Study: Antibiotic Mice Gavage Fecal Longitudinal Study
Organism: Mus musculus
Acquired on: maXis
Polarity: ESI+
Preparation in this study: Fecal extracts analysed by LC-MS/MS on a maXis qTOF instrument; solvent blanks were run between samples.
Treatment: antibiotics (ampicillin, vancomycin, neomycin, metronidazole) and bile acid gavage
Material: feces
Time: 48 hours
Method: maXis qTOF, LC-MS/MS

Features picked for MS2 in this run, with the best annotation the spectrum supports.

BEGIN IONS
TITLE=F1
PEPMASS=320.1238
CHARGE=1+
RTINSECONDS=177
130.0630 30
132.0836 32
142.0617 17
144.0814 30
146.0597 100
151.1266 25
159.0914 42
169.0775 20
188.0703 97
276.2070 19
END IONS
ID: Ion C15H18N3O5+, likely [M+H]+ of C15H17N3O5; structure open.
Structure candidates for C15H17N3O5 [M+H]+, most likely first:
  O=C(CCC(=O)NC(Cc1c[nH]c2ccccc12)C(=O)O)NO: 0.21
  NC(CC(=O)NC(Cc1c[nH]c2ccccc12)C(=O)O)C(=O)O: 0.16
  CC(NC(=O)NC(Cc1c[nH]c2ccccc12)C(=O)O)C(=O)O: 0.06
  Tryptophyl-Aspartate, NC(Cc1c[nH]c2ccccc12)C(=O)NC(CC(=O)O)C(=O)O: 0.06
  aspartyltryptophan, NC(CC(=O)O)C(=O)NC(Cc1c[nH]c2ccccc12)C(=O)O: 0.06
  other: 0.45
Peak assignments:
  142.0617: C5H8N3O2+
  144.0814: C10H10N+
  146.0597: C9H8NO+
  159.0914: C10H11N2+
  188.0703: C11H10NO2+

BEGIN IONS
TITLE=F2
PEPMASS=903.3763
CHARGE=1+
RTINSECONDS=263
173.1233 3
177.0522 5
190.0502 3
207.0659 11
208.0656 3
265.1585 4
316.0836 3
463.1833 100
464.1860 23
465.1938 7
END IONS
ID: The ion is C48H56N4NaO12+. Another ion of the same compound would help confirm this.
Peak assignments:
  177.0522: C8H10NaO3+

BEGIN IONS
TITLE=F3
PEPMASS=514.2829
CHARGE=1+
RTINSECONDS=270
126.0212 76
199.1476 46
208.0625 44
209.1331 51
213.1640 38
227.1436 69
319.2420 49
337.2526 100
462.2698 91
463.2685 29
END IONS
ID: The ion is C26H44NO7S+.
Peak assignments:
  126.0212: C2H8NO3S+
  199.1476: C15H19+
  209.1331: C16H17+
  213.1640: C16H21+
  227.1436: C16H19O+
  319.2420: C24H31+
  337.2526: C24H33O+
  463.2685: C26H39O7+ (loss of H5NS)
